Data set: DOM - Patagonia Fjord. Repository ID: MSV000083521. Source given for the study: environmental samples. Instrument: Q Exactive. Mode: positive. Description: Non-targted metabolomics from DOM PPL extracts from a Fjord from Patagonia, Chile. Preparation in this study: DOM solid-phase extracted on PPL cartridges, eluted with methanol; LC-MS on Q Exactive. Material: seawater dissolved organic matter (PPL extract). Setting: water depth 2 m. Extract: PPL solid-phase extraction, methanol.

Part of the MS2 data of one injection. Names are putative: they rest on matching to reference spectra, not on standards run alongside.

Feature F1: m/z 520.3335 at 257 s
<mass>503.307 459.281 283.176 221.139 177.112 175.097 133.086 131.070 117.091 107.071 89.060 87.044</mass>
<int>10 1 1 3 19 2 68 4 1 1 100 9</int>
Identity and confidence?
undecaethylene glycol, C22H46O12, [M+NH4]+, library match (level 2). SMILES OCCOCCOCCOCCOCCOCCOCCOCCOCCOCCOCCO. (Organooxygen compounds).
Peak formulas, by exact mass: 87.044 = C4H7O2+; 89.060 = C4H9O2+ from *CCOCCO; 131.070 = C6H11O3+; 175.097 = C8H15O4+; 177.112 = C8H17O4+ from *CCOCCOCCOCCO; 221.139 = C10H21O5+ from *CCOCCOCCOCCOCCO; 503.307 = C22H47O12+ (loss of NH3)

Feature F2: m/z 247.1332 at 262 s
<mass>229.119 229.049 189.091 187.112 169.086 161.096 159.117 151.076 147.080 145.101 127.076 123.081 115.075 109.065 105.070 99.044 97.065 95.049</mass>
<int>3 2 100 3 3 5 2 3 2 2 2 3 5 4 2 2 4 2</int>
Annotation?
Composition C15H19O3+; not identified further.
Peak formulas, by exact mass: 115.075 = C6H11O2+; 161.096 = C11H13O+ (loss of C4H6O2); 189.091 = C12H13O2+ (loss of C3H6O)

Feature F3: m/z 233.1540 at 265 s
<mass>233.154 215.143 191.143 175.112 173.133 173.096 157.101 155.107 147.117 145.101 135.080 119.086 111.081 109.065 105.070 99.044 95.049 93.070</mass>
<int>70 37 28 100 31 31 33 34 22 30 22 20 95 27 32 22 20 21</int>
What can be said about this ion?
Composition C15H21O2+; not identified further.
Peak formulas, by exact mass: 93.070 = C7H9+; 95.049 = C6H7O+; 99.044 = C5H7O2+; 105.070 = C8H9+; 109.065 = C7H9O+; 111.081 = C7H11O+; 119.086 = C9H11+; 145.101 = C11H13+ (loss of C4H8O2); 147.117 = C11H15+ (loss of C4H6O2); 155.107 = C9H15O2+ (loss of C6H6); 157.101 = C12H13+ (loss of C3H8O2); 173.096 = C12H13O+ (loss of C3H8O); 173.133 = C13H17+ (loss of C2H4O2); 175.112 = C12H15O+ (loss of C3H6O); 191.143 = C13H19O+ (loss of C2H2O); 215.143 = C15H19O+ (loss of H2O); 233.154 = C15H21O2+ (precursor)

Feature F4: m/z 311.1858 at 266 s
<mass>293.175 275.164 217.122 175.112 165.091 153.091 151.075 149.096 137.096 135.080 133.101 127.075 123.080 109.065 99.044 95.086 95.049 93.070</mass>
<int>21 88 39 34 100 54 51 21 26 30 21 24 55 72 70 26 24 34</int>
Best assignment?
Composition C17H27O5+; not identified further.
Peak formulas, by exact mass: 93.070 = C7H9+; 95.049 = C6H7O+; 95.086 = C7H11+; 99.044 = C5H7O2+; 109.065 = C7H9O+; 127.075 = C7H11O2+; 137.096 = C9H13O+; 151.075 = C9H11O2+; 153.091 = C9H13O2+; 165.091 = C10H13O2+; 175.112 = C12H15O+; 217.122 = C14H17O2+ (loss of C3H10O3); 275.164 = C17H23O3+ (loss of 2 H2O); 293.175 = C17H25O4+ (loss of H2O)

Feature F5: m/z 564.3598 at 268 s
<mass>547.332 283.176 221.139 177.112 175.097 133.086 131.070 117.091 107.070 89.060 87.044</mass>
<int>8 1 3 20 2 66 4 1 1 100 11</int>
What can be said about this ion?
Putatively dodecaethylene glycol (C24H50O13, [M+NH4]+): OCCOCCOCCOCCOCCOCCOCCOCCOCCOCCOCCOCCO. Compound class: Organooxygen compounds.
Peak formulas, by exact mass: 87.044 = C4H7O2+; 89.060 = C4H9O2+ from *CCOCCO; 117.091 = C6H13O2+; 131.070 = C6H11O3+; 175.097 = C8H15O4+; 177.112 = C8H17O4+ from *CCOCCOCCOCCO; 221.139 = C10H21O5+ from *CCOCCOCCOCCOCCO; 547.332 = C24H51O13+ (loss of NH3)

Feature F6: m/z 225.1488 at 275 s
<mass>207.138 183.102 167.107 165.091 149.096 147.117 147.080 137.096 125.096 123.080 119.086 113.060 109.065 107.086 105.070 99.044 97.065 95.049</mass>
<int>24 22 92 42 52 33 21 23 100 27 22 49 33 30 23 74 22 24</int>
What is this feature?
Composition C13H21O3+; not identified further.
Peak formulas, by exact mass: 95.049 = C6H7O+; 97.065 = C6H9O+; 99.044 = C5H7O2+; 105.070 = C8H9+; 107.086 = C8H11+; 109.065 = C7H9O+; 113.060 = C6H9O2+; 119.086 = C9H11+; 125.096 = C8H13O+; 137.096 = C9H13O+ (loss of C4H8O2); 147.080 = C10H11O+ (loss of C3H10O2); 147.117 = C11H15+ (loss of C2H6O3); 165.091 = C10H13O2+ (loss of C3H8O); 167.107 = C10H15O2+ (loss of C3H6O); 183.102 = C10H15O3+ (loss of C3H6); 207.138 = C13H19O2+ (loss of H2O)

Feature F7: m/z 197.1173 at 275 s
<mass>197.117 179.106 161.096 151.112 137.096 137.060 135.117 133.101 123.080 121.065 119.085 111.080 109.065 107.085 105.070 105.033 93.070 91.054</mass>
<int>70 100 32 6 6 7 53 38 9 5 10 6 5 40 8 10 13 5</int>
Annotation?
C11H16O3, seen as [M+H]+. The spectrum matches Loliolide, CC1(C)CC(O)CC2(C)OC(=O)C=C12 (MSI level 2). (Organoheterocyclic compounds > Benzofurans).
Peak formulas, by exact mass: 91.054 = C7H7+; 93.070 = C7H9+; 105.070 = C8H9+ (loss of C3H8O3); 107.085 = C8H11+ (loss of C3H6O3); 109.065 = C7H9O+ (loss of C4H8O2); 119.085 = C9H11+ (loss of C2H6O3); 121.065 = C8H9O+ (loss of C3H8O2); 135.117 = C10H15+ (loss of CH2O3); 137.060 = C8H9O2+ (loss of C3H8O); 137.096 = C9H13O+ (loss of C2H4O2); 151.112 = C10H15O+ (loss of CH2O2); 161.096 = C11H13O+ (loss of 2 H2O); 179.106 = C11H15O2+ (loss of H2O); 197.117 = C11H17O3+ (precursor)

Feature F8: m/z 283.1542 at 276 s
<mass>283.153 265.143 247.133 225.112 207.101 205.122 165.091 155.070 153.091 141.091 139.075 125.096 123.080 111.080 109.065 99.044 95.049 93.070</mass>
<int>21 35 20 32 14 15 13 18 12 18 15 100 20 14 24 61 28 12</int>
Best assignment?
Composition C15H23O5+; not identified further.
Peak formulas, by exact mass: 93.070 = C7H9+; 95.049 = C6H7O+; 99.044 = C5H7O2+; 109.065 = C7H9O+; 111.080 = C7H11O+; 125.096 = C8H13O+; 139.075 = C8H11O2+; 141.091 = C8H13O2+; 153.091 = C9H13O2+; 155.070 = C8H11O3+; 165.091 = C10H13O2+; 205.122 = C13H17O2+ (loss of C2H6O3); 207.101 = C12H15O3+ (loss of C3H8O2); 225.112 = C12H17O4+ (loss of C3H6O); 247.133 = C15H19O3+ (loss of 2 H2O); 265.143 = C15H21O4+ (loss of H2O); 283.153 = C15H23O5+ (precursor)
